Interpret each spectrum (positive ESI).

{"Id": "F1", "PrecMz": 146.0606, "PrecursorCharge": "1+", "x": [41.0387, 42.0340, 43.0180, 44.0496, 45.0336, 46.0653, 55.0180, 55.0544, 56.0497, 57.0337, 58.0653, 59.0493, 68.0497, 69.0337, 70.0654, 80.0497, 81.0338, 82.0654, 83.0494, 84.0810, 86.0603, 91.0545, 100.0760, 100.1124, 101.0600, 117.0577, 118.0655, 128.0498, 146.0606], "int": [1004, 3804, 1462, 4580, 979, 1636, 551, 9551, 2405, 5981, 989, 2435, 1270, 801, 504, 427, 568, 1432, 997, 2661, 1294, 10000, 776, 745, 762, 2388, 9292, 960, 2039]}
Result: Composition C9H8NO+; not identified further. (p = 1.00). Energy setting: 80.

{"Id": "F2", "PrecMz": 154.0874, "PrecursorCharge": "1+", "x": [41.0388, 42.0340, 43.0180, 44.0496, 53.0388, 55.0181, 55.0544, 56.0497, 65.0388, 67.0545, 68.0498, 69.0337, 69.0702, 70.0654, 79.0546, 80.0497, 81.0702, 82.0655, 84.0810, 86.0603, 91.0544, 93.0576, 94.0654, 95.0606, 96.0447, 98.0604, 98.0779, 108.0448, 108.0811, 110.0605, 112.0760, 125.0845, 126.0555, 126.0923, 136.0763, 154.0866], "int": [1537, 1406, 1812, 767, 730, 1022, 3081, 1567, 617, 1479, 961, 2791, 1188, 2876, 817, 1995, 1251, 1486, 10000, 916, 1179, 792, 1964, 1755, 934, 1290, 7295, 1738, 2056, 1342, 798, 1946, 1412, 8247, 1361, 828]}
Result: Composition C8H12NO2+; not identified further. (p = 0.92). Energy setting: 80.

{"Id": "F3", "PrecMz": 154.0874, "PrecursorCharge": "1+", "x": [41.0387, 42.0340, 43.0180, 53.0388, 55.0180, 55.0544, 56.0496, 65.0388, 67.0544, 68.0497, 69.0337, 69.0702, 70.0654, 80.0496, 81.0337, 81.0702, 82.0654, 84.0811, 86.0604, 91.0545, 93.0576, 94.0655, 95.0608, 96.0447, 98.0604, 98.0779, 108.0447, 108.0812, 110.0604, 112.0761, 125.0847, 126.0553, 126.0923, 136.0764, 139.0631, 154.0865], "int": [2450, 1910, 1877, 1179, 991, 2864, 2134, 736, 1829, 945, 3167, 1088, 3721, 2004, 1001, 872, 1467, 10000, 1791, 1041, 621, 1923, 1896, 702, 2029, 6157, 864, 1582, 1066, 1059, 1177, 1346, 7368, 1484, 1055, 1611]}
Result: Composition C8H12NO2+; not identified further. (p = 0.92). Energy setting: 80.

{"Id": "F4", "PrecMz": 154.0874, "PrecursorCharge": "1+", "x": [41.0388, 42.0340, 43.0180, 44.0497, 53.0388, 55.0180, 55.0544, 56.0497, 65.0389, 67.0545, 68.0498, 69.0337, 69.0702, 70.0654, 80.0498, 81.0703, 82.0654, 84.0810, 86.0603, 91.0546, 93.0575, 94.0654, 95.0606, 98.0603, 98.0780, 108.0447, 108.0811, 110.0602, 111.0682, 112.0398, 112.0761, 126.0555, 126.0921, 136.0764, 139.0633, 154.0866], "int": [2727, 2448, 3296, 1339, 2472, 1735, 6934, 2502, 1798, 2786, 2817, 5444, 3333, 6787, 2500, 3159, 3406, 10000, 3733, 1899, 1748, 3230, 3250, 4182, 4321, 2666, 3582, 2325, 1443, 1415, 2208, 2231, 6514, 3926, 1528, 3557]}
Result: Assigned ions: 126.0921 C7H12NO+, 98.0603 C5H8NO+, 84.0810 C5H10N+, 70.0654 C4H8N+, 69.0337 C4H5O+, 55.0544 C4H7+. Composition C8H12NO2+; not identified further. (p = 0.92). Energy setting: 80.

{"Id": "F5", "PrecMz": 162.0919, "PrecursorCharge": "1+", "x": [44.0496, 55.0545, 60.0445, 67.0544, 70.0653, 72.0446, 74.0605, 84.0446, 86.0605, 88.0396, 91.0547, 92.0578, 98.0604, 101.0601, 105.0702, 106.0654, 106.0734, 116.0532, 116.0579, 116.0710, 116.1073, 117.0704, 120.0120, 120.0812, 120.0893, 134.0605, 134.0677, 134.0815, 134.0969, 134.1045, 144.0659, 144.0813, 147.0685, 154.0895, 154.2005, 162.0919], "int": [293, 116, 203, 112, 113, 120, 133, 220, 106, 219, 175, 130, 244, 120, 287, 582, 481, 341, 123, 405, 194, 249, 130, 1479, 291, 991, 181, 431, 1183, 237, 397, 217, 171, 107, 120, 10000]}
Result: Composition C10H12NO+; not identified further. (p = 1.00). Energy setting: 40.

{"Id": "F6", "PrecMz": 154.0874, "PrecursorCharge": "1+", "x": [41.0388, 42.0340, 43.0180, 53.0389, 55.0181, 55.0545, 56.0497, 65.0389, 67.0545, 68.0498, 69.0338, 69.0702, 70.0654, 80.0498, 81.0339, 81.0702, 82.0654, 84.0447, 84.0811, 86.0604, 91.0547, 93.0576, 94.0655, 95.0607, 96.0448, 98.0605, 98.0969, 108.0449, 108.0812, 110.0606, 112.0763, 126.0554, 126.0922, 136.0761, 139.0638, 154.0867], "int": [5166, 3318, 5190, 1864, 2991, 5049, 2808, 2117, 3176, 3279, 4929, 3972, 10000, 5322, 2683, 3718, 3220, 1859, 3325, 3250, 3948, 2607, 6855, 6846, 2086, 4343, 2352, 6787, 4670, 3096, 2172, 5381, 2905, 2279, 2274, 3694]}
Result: Fragment formulas: 126.0554 C6H8NO2+, 108.0449 C6H6NO+, 94.0655 C6H8N+, 70.0654 C4H8N+. Composition C8H12NO2+; not identified further. (p = 0.92). Energy setting: 80.

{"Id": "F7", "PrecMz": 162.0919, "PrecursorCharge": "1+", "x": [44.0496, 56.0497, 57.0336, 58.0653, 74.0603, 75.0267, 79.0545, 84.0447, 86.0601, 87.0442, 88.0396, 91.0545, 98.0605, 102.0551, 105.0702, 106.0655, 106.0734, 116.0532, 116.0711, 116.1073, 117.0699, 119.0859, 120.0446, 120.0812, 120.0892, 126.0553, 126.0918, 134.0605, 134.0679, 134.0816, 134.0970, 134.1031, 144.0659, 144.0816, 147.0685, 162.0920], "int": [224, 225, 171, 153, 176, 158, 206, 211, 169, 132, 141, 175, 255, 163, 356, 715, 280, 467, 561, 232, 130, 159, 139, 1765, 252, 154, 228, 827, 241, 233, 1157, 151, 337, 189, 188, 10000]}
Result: Composition C10H12NO+; not identified further. (p = 1.00). Energy setting: 40.

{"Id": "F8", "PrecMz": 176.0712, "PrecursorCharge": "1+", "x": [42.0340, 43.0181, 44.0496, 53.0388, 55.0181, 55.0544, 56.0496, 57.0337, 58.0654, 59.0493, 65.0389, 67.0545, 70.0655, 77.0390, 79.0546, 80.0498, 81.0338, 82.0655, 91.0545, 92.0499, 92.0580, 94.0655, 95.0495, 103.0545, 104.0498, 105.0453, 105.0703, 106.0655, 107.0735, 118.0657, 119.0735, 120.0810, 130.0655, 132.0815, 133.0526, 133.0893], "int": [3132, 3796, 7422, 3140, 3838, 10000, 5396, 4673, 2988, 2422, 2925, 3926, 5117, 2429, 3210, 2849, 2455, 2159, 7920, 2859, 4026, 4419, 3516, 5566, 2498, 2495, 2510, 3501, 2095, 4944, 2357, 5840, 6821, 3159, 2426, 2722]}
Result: Composition C10H10NO2+; not identified further. (p = 1.00). Energy setting: 90.

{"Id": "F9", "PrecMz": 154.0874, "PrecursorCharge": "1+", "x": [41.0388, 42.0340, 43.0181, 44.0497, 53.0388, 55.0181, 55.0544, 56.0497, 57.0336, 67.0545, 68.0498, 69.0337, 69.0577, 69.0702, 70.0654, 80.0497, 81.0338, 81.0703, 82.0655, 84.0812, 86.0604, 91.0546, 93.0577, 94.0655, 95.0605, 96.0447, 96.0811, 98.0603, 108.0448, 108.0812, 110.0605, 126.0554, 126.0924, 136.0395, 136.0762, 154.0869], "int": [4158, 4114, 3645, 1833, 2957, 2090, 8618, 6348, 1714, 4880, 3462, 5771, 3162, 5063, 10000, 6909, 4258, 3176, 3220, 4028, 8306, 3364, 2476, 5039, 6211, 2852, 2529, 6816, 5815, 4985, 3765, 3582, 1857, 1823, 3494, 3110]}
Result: Composition C8H12NO2+; not identified further. (p = 0.92). Energy setting: 80.

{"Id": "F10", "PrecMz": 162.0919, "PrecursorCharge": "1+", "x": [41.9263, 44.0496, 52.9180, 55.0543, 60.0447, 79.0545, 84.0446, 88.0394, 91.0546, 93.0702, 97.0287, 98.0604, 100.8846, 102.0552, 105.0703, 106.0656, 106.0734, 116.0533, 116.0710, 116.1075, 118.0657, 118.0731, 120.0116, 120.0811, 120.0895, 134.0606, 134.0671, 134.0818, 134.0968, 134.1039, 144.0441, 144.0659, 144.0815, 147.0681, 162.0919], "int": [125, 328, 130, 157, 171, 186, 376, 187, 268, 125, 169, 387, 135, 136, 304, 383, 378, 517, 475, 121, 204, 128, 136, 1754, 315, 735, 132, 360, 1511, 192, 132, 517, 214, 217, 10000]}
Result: Assigned ions: 134.0968 C9H12N+, 134.0606 C8H8NO+, 120.0811 C8H10N+. Composition C10H12NO+; not identified further. (p = 1.00). Energy setting: 40.

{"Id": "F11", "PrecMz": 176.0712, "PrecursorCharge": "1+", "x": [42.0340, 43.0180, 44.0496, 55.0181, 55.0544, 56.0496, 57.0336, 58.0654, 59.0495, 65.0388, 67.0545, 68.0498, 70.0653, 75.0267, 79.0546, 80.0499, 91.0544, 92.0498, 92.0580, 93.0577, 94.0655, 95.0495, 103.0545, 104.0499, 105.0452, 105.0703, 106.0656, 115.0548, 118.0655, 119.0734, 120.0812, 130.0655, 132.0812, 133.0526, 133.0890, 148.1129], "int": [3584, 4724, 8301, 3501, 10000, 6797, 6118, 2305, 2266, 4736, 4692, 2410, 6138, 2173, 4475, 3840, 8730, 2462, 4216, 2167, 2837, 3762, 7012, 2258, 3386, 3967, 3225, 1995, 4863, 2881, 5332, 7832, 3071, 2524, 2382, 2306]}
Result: Composition C10H10NO2+; not identified further. (p = 1.00). Energy setting: 90.

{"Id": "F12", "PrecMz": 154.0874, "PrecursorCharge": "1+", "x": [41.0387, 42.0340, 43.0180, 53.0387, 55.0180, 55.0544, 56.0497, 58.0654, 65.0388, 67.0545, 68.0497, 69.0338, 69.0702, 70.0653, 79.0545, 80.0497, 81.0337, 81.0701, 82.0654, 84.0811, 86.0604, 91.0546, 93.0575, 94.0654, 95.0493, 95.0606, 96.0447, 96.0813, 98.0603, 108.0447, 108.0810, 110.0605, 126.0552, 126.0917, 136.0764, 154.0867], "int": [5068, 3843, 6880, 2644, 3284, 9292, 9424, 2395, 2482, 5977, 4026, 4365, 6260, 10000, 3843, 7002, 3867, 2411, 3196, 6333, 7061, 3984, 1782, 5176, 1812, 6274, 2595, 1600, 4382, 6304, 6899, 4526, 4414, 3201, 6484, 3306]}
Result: Composition C8H12NO2+; not identified further. (p = 0.92). Energy setting: 80.

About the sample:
Mass spectrometer: Thermo Orbitrap Exploris 480
This injection: extract: 50% methanol, C18 solid phase extraction; material: feces; clinical group: healthy control; condition: Control; chromatography: Reversed phase; CORTECS UPLC T3 (50 x 2.1mm, 1.6um); sample source: Fecal sample
Study: Fast Targeted Metabolomics for Analyzing Metabolic Diversity of Bacterial Indole Derivatives - fecal samples
Repository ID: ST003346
